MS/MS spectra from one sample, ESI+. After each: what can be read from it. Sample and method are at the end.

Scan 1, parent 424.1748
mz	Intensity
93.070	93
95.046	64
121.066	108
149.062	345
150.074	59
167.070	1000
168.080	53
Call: C17H30NO11+; most likely C17H26O11 as [M+NH4]+. No structure assigned. Class: Prenol lipids. RT 3.8 min.
Candidates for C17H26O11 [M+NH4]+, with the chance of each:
- 8-O-acetylharpagide, CC(=O)OC1(C)CC(O)C2(O)C=COC(OC3OC(CO)C(O)C(O)C3O)C12 (9%)
- CC(=O)OC1(C)C(O)C(O)C2C=COC(OC3OC(CO)C(O)C(O)C3O)C21 (4%)
- other (87%)
Peaks:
- 93.070 = C7H9+
- 121.066 = C8H9O+
- 150.074 = C5H12NO4+
- 167.070 = C9H11O3+
- 168.080 = C12H10N+

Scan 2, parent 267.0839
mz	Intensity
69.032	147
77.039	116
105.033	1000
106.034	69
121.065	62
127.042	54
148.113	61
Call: Composition C13H15O6+; not identified further. RT 5.0 min.
Candidates, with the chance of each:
- vacciniin, O=C(OCC1OC(O)C(O)C(O)C1O)c1ccccc1 as [M+H-H2O]+ (42%)
- O=C(OC1C(CO)OC(O)C(O)C1O)c1ccccc1 as [M+H-H2O]+ (4%)
- O=C(OC1C(O)C2COC(O2)C1O)c1ccccc1 as [M+H]+ (3%)
- O=C(OC1C2OCC(O2)C(O)C1O)c1ccccc1 as [M+H]+ (3%)
- O=C(OC1C2COC(O2)C(O)C1O)c1ccccc1 as [M+H]+ (3%)
- other (45%)
Peaks:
- 69.032 = C4H5O+
- 77.039 = C6H5+
- 105.033 = C7H5O+
- 121.065 = C8H9O+

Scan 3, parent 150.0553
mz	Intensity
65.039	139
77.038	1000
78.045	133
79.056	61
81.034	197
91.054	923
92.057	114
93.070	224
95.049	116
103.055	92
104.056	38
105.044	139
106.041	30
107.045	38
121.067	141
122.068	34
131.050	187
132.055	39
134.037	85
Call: Composition C8H8NO2+; not identified further. RT 7.2 min.
Peaks:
- 65.039 = C5H5+ (loss of C3H3NO2)
- 77.038 = C6H5+ (loss of C2H3NO2)
- 79.056 = C6H7+ (loss of C2HNO2)
- 81.034 = C5H5O+ (loss of C3H3NO)
- 91.054 = C7H7+ (loss of CHNO2)
- 95.049 = C6H7O+ (loss of C2HNO)

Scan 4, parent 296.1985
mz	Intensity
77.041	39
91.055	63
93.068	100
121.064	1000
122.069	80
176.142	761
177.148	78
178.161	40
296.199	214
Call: Composition C20H26NO+; not identified further. RT 7.3 min.
Peaks:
- 91.055 = C7H7+
- 93.068 = C7H9+
- 121.064 = C8H9O+
- 176.142 = C12H18N+
- 178.161 = C12H20N+
- 296.199 = C20H26NO+ precursor

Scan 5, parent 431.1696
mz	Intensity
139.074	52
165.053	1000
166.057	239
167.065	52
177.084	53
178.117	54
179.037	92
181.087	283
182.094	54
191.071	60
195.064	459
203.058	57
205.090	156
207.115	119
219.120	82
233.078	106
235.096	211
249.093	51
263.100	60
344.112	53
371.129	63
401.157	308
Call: Composition C23H27O8+; not identified further. RT 8.2 min.
Peaks:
- 139.074 = C8H11O2+
- 165.053 = C9H9O3+
- 181.087 = C10H13O3+
- 191.071 = C11H11O3+
- 195.064 = C10H11O4+
- 207.115 = C16H15+
- 219.120 = C10H19O5+
- 235.096 = C13H15O4+
- 249.093 = C17H13O2+
- 401.157 = C22H25O7+ (loss of CH2O)

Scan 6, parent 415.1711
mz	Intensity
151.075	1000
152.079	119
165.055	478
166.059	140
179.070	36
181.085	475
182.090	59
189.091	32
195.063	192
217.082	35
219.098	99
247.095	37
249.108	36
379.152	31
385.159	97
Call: Composition C23H27O7+; not identified further. RT 10.1 min.
Peaks:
- 151.075 = C9H11O2+
- 165.055 = C9H9O3+
- 181.085 = C10H13O3+
- 195.063 = C10H11O4+

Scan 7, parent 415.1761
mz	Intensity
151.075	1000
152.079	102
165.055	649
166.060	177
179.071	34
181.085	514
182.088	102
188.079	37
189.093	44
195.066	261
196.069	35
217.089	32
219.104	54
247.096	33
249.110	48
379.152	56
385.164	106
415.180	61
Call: Composition C23H27O7+; not identified further. RT 10.1 min.
Peaks:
- 151.075 = C9H11O2+
- 165.055 = C9H9O3+
- 181.085 = C10H13O3+
- 189.093 = C12H13O2+
- 195.066 = C10H11O4+
- 219.104 = C13H15O3+
- 249.110 = C14H17O4+
- 379.152 = C23H23O5+ (loss of 2 H2O)
- 385.164 = C22H25O6+ (loss of CH2O)

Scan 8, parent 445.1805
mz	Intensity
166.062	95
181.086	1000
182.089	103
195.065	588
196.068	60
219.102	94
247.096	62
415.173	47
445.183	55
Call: Composition C24H29O8+; not identified further. RT 10.4 min.
Peaks:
- 181.086 = C10H13O3+
- 195.065 = C10H11O4+
- 219.102 = C13H15O3+
- 247.096 = C14H15O4+
- 415.173 = C23H27O7+ (loss of CH2O)
- 445.183 = C24H29O8+ precursor

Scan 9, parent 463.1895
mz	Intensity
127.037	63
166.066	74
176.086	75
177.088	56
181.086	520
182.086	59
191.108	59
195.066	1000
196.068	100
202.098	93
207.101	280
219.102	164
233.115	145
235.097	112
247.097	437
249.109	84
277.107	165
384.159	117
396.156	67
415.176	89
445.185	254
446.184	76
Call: C24H31O9+; most likely C24H30O9 as [M+H]+. No structure assigned. Class: Furanoid lignans. RT 10.5 min.
Candidates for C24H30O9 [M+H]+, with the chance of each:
- COc1cc(C(=O)C2COC(c3cc(OC)c(OC)c(OC)c3)C2CO)cc(OC)c1OC (23%)
- COc1cc(C(=O)C2COCC2C(O)c2cc(OC)c(OC)c(OC)c2)cc(OC)c1OC (6%)
- COc1cc(C2OCC3C2COC3(O)c2cc(OC)c(OC)c(OC)c2)cc(OC)c1OC (in silico) (4%)
- other (67%)
Peaks:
- 127.037 = C6H7O3+
- 181.086 = C10H13O3+
- 191.108 = C12H15O2+
- 195.066 = C10H11O4+
- 207.101 = C12H15O3+
- 219.102 = C13H15O3+
- 233.115 = C14H17O3+
- 235.097 = C13H15O4+
- 247.097 = C14H15O4+
- 277.107 = C15H17O5+
- 415.176 = C23H27O7+ (loss of CH4O2)
- 445.185 = C24H29O8+ (loss of H2O)

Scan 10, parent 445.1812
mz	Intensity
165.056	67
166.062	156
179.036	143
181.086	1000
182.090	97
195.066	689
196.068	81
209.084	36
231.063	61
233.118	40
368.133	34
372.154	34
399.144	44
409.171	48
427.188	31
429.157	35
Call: Composition C24H29O8+; not identified further. RT 11.0 min.
Peaks:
- 165.056 = C9H9O3+
- 181.086 = C10H13O3+
- 195.066 = C10H11O4+
- 231.063 = C13H11O4+
- 233.118 = C14H17O3+
- 399.144 = C22H23O7+ (loss of C2H6O)

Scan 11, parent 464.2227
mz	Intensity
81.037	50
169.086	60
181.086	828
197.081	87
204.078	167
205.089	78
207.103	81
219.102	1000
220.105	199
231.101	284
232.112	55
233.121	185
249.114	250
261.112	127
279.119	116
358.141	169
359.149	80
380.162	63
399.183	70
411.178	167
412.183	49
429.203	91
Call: Composition C24H34NO8+; not identified further. Class: Furanoid lignans. RT 12.4 min.
Peaks:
- 169.086 = C9H13O3+
- 181.086 = C10H13O3+
- 197.081 = C10H13O4+
- 207.103 = C12H15O3+
- 219.102 = C13H15O3+
- 231.101 = C14H15O3+
- 232.112 = C17H14N+
- 261.112 = C15H17O4+
- 279.119 = C15H19O5+
- 359.149 = C20H23O6+
- 399.183 = C23H27O6+ (loss of CH7NO2)
- 411.178 = C24H27O6+ (loss of 2 H2O + NH3)

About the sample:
Organism: Leucophyllum frutescens
MS platform: micrOTOF-Q II
Sample metadata: material: leaf extract; setting: non-Australian; phylogenetic clade: o
Study: Plant tribe Myoporeae: 291 species and subspecies
Repository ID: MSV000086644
